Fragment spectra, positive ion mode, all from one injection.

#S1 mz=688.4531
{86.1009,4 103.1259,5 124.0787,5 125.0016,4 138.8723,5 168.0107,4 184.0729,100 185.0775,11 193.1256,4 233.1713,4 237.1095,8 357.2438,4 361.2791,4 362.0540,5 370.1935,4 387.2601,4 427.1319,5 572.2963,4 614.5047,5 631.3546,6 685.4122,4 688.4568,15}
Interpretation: The ion is C36H67NO9P+. tR 476 s.
Assigned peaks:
688.4568 precursor
357.2438 C23H33O3+

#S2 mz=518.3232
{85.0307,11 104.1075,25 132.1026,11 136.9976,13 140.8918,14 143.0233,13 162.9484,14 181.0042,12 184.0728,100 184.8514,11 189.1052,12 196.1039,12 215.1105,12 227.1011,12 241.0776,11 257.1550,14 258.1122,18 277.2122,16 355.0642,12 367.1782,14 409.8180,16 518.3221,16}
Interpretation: [M+H]+ of LPC 18:3, C26H48NO7P (rule-based lipid annotation). Double-bond position and branching are not determined. tR 378 s.
Assigned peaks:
518.3221 precursor
258.1122 C15H16NO3+
257.1550 C17H21O2+
181.0042 C8H6O3P+
132.1026 C6H14NO2+
104.1075 C5H14NO+

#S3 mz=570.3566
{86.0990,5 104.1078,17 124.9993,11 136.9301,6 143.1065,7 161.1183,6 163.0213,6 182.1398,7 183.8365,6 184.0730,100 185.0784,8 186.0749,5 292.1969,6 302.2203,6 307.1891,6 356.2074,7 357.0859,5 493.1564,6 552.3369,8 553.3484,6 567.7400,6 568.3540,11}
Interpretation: [M+H]+ of LPC 22:5, C30H52NO7P (rule-based lipid annotation). tR 417 s.
Assigned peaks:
307.1891 C18H27O4+
143.1065 C8H15O2+
124.9993 C2H6O4P+
104.1078 C5H14NO+

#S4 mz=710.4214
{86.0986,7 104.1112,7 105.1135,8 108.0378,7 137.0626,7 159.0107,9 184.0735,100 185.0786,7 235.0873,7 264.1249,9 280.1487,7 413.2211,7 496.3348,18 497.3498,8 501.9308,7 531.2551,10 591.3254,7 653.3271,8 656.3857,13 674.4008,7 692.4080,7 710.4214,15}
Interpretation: Level 4: C38H53F2N7O4 | [M+H]+. tR 398 s.
Assigned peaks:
710.4214 precursor
692.4080 C38H52F2N7O3+ loss of H2O
674.4008 C38H50F2N7O2+ loss of 2 H2O
531.2551 C26H33F2N6O4+ loss of C12H21N
280.1487 C19H19FN+
159.0107 C4HF2N4O+

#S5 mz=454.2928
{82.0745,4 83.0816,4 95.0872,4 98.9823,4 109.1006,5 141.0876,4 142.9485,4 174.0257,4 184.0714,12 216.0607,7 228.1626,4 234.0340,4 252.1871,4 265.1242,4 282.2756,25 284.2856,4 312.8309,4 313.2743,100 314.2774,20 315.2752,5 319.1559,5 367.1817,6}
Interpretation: The ion is C21H45NO7P+. Likely class: Glycerophospholipids. tR 405 s.
Assigned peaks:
313.2743 C19H37O3+ loss of C2H8NO4P
109.1006 C8H13+

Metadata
Sample origin: Mus musculus
Instrument: maXis
Sample metadata: health: healthy; extract: ethanol-water (9:1); sex: female; genotype: germ free; method: extraction ethanol-water (9:1); C18 positive ESI
Study: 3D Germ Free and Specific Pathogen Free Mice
Keywords: mouse
